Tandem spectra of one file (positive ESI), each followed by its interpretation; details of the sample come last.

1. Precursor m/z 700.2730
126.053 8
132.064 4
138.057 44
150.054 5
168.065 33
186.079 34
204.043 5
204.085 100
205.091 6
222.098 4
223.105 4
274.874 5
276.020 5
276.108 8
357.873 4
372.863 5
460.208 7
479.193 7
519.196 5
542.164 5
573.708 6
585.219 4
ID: Ion C27H46N3O18+, likely [M+H]+ of C27H45N3O18; structure open. Class: Organooxygen compounds. It comes off at 386 s.
Ranked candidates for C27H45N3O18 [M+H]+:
- CC(=O)NC1C(O)OC(CO)C(OC2OC(CO)C(OC3OC(CO)C(O)C(O)C3NC(C)=O)C(OC(C)C(=O)O)C2NC(C)=O)C1O 0.47
- not listed 0.53
Annotated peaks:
- 132.064 C5H10NO3+
- 138.057 C7H8NO2+
- 150.054 C8H8NO2+
- 168.065 C8H10NO3+
- 204.085 C8H14NO5+
- 222.098 C8H16NO6+
- 276.020 C5H10NO12+
- 276.108 C11H18NO7+
- 542.164 C15H32N3O18+
- 585.219 C22H37N2O16+

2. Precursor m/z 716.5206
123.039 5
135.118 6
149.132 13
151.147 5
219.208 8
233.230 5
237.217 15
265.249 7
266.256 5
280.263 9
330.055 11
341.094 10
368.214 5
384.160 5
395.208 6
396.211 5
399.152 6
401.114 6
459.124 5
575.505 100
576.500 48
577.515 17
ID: Fragments are those of a phosphatidylethanolamine. Mass fits PE 34:2, C39H74NO8P, as [M+H]+. It comes off at 626 s.
Annotated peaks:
- 135.118 C10H15+
- 149.132 C11H17+
- 151.147 C11H19+
- 265.249 C18H33O+
- 280.263 C18H34NO+
- 396.211 C17H35NO7P+
- 575.505 C37H67O4+
- 576.500 C36H66NO4+

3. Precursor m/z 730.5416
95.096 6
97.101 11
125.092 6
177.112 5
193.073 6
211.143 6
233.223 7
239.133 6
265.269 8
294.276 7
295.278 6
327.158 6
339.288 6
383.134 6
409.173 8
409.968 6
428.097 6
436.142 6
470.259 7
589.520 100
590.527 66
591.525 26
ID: PE 35:2, C40H76NO8P, [M+H]+; phosphatidylethanolamine by its class-specific fragments. Sum composition; the individual chains are not resolved. It comes off at 637 s.
Annotated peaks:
- 97.101 C7H13+
- 294.276 C19H36NO+
- 339.288 C21H39O3+
- 589.520 C38H69O4+
- 590.527 C34H73NO4P+

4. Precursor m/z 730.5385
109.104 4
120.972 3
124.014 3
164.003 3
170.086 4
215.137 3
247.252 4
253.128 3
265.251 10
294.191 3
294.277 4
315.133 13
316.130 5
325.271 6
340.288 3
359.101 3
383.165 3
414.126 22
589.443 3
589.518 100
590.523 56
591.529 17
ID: Lipid: PE 35:2 (C40H76NO8P, [M+H]+). Only the total of carbons and double bonds is known. It comes off at 650 s.
Annotated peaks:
- 265.251 C18H33O+
- 325.271 C20H37O3+
- 589.518 C38H69O4+
- 590.523 C34H73NO4P+

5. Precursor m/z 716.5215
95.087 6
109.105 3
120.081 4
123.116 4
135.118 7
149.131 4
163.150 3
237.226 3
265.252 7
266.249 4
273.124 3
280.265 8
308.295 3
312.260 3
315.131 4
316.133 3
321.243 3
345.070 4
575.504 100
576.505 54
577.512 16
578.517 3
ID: [M+H]+ of PE 34:2, C39H74NO8P (rule-based lipid annotation). Only the total of carbons and double bonds is known. It comes off at 653 s.
Annotated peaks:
- 95.087 C7H11+
- 135.118 C10H15+
- 265.252 C18H33O+
- 266.249 C17H32NO+
- 280.265 C18H34NO+
- 575.504 C37H67O4+

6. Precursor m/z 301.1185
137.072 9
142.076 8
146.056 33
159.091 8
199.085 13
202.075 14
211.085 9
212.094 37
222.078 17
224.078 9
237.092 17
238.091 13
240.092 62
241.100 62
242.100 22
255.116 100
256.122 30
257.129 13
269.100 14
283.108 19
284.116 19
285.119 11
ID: Tentative composition C16H17N2O4+. It comes off at 653 s.
Annotated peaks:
- 137.072 C7H9N2O+
- 159.091 C10H11N2+
- 211.085 C13H11N2O+ (loss of C3H6O3)
- 222.078 C11H12NO4+ (loss of C5H5N)
- 241.100 C14H13N2O2+ (loss of C2H4O2)
- 255.116 C15H15N2O2+ (loss of CH2O2)
- 257.129 C15H17N2O2+ (loss of CO2)
- 283.108 C16H15N2O3+ (loss of H2O)

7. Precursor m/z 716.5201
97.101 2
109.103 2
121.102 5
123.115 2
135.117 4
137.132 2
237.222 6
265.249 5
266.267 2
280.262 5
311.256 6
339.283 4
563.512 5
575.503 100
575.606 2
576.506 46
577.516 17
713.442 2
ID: Fragments are those of a phosphatidylethanolamine. Mass fits PE 34:2, C39H74NO8P, as [M+H]+. Only the total of carbons and double bonds is known. It comes off at 673 s.
Annotated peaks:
- 121.102 C9H13+
- 237.222 C16H29O+
- 280.262 C18H34NO+
- 311.256 C19H35O3+
- 563.512 C33H72O4P+
- 575.503 C37H67O4+

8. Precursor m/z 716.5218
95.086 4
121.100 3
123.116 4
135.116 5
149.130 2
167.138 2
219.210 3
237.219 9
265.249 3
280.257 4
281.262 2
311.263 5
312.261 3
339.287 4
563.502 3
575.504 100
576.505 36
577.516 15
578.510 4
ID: PE 34:2, C39H74NO8P, [M+H]+; phosphatidylethanolamine by its class-specific fragments. Only the total of carbons and double bonds is known. It comes off at 676 s.
Annotated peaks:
- 123.116 C9H15+
- 135.116 C10H15+
- 237.219 C16H29O+
- 339.287 C21H39O3+
- 575.504 C37H67O4+

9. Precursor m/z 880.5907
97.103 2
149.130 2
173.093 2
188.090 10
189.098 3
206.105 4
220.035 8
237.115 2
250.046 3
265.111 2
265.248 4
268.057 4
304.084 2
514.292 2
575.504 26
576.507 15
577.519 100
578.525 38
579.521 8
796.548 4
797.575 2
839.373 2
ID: Ion C45H87NO13P+, likely [M+H]+ of C45H86NO13P; structure open. Class: Glycerophospholipids. It comes off at 679 s.
Ranked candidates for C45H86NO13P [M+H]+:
- CCCCCCCCC=CCCCCCCCC(=O)OC(COC(=O)CCCCCCCCCCCCCCC)COP(=O)(O)OCCNCC1(O)OCC(O)C(O)C1O 0.30
- CCCCCCCCC=CCCCCCCCC(=O)OCC(COP(=O)(O)OCCNCC1(O)OCC(O)C(O)C1O)OC(=O)CCCCCCCCCCCCCCC (in silico) 0.03
- not listed 0.67
Annotated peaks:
- 188.090 C8H14NO4+
- 220.035 C7H11NO5P+
- 268.057 C8H15NO7P+
- 575.504 C37H67O4+
- 576.507 C33H71NO4P+
- 577.519 C37H69O4+

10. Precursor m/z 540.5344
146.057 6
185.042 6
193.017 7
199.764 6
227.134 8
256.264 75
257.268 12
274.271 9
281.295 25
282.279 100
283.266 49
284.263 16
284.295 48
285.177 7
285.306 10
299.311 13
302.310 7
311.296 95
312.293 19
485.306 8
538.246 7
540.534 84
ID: Ion formula C34H70NO3+; adduct and structure open. It comes off at 696 s.
Annotated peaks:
- 256.264 C16H34NO+
- 274.271 C16H36NO2+
- 282.279 C18H36NO+
- 283.266 C18H35O2+
- 284.295 C18H38NO+
- 311.296 C20H39O2+
- 312.293 C19H38NO2+
- 540.534 C34H70NO3+ precursor

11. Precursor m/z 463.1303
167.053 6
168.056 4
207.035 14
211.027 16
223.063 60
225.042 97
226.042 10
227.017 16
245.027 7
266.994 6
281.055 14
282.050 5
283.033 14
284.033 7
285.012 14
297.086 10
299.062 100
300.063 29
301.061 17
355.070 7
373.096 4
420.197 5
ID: Ion formula C23H22F3N2O3S+; adduct and structure open. It comes off at 700 s.
Annotated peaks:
- 245.027 C13H9O3S+

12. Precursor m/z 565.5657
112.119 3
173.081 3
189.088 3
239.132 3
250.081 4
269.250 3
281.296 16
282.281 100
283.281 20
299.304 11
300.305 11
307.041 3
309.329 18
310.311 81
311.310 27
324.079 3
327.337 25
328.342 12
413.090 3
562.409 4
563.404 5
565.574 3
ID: Ion C36H73N2O2+, likely [M+H]+ of C36H72N2O2; structure open. It comes off at 708 s.
Ranked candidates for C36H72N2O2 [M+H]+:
- N-[2-(hexadecanoylamino)ethyl]octadecanamide, CCCCCCCCCCCCCCCCCC(=O)NCCNC(=O)CCCCCCCCCCCCCCC 0.56
- not listed 0.44
Annotated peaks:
- 281.296 C18H37N2+
- 282.281 C18H36NO+
- 299.304 C18H39N2O+
- 309.329 C20H41N2+
- 310.311 C20H40NO+
- 327.337 C20H43N2O+

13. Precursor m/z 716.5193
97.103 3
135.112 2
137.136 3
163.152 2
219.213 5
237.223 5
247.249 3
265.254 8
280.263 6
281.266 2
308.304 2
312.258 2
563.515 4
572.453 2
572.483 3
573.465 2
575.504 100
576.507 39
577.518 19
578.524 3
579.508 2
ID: PE 34:2, C39H74NO8P, [M+H]+; phosphatidylethanolamine by its class-specific fragments. Only the total of carbons and double bonds is known. It comes off at 709 s.
Annotated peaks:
- 219.213 C16H27+
- 237.223 C16H29O+
- 265.254 C18H33O+
- 280.263 C18H34NO+
- 575.504 C37H67O4+
- 577.518 C37H69O4+

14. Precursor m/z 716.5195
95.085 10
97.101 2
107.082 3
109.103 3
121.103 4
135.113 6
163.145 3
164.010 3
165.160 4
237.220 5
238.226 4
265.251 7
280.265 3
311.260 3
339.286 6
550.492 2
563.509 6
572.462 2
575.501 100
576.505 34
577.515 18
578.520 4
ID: phosphatidylethanolamine; PE 34:2; C39H74NO8P; [M+H]+. Only the total of carbons and double bonds is known. It comes off at 710 s.
Annotated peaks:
- 95.085 C7H11+
- 121.103 C9H13+
- 237.220 C16H29O+
- 265.251 C18H33O+
- 339.286 C21H39O3+
- 563.509 C36H67O4+
- 575.501 C37H67O4+

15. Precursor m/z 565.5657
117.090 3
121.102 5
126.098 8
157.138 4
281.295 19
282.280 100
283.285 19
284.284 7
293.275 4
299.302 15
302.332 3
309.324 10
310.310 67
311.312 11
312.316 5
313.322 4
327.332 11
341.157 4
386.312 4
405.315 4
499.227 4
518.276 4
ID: Ion C36H73N2O2+, likely [M+H]+ of C36H72N2O2; structure open. It comes off at 745 s.
Ranked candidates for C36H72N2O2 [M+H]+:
- N-[2-(hexadecanoylamino)ethyl]octadecanamide, CCCCCCCCCCCCCCCCCC(=O)NCCNC(=O)CCCCCCCCCCCCCCC 0.56
- not listed 0.44
Annotated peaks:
- 121.102 C9H13+
- 281.295 C18H37N2+
- 282.280 C18H36NO+
- 309.324 C20H41N2+
- 310.310 C20H40NO+

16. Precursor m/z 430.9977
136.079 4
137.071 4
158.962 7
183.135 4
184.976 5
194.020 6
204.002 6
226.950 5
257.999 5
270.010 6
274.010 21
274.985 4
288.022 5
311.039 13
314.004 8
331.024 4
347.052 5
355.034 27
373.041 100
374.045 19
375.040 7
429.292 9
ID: Not annotated. It comes off at 848 s.

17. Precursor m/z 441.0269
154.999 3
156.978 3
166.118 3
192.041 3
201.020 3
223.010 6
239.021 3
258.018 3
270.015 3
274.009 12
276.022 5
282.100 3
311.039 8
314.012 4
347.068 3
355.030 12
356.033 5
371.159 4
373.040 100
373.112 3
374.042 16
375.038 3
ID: No confident match or formula. It comes off at 849 s.

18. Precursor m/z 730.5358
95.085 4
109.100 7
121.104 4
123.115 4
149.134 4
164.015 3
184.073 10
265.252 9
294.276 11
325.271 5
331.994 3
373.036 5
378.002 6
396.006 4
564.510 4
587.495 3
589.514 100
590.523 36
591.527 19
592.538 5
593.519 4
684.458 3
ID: Ion formula C40H77NO8P+; adduct and structure open. Class: Glycerophospholipids. It comes off at 862 s.
Annotated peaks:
- 109.100 C8H13+
- 184.073 C5H15NO4P+
- 265.252 C18H33O+
- 294.276 C19H36NO+
- 325.271 C20H37O3+
- 590.523 C34H73NO4P+
- 593.519 C37H69O5+

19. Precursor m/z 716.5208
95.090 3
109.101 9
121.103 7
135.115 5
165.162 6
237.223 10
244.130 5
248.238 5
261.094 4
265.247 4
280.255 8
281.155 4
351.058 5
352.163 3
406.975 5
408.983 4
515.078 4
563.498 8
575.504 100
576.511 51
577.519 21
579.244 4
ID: PE 34:2, C39H74NO8P, [M+H]+; phosphatidylethanolamine by its class-specific fragments. Only the total of carbons and double bonds is known. It comes off at 865 s.
Annotated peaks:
- 109.101 C8H13+
- 135.115 C10H15+
- 165.162 C12H21+
- 237.223 C16H29O+
- 244.130 C8H23NO5P+
- 248.238 C17H30N+
- 575.504 C37H67O4+
- 576.511 C33H71NO4P+
- 577.519 C37H69O4+

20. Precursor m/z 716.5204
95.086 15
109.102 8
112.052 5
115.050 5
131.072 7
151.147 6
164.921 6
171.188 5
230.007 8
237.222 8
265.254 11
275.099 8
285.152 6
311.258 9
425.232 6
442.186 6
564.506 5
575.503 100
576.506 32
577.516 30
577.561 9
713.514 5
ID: phosphatidylethanolamine; PE 34:2; C39H74NO8P; [M+H]+. Only the total of carbons and double bonds is known. It comes off at 1126 s.
Annotated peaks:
- 95.086 C7H11+
- 109.102 C8H13+
- 151.147 C11H19+
- 237.222 C16H29O+
- 265.254 C18H33O+
- 311.258 C19H35O3+
- 425.232 C19H38O8P+
- 564.506 C32H71NO4P+
- 575.503 C37H67O4+
- 577.561 C38H73O3+

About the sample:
Source given for the study: Colostethus panamansis
MS platform: maXis
Extract: ethyl acetate
Setting: dorsal skin
Medium: R2A broth
Title: 3D molecular cartography of the Panamanian rocket frog Colostethus panamansis (Dendrobatidae)
Keywords: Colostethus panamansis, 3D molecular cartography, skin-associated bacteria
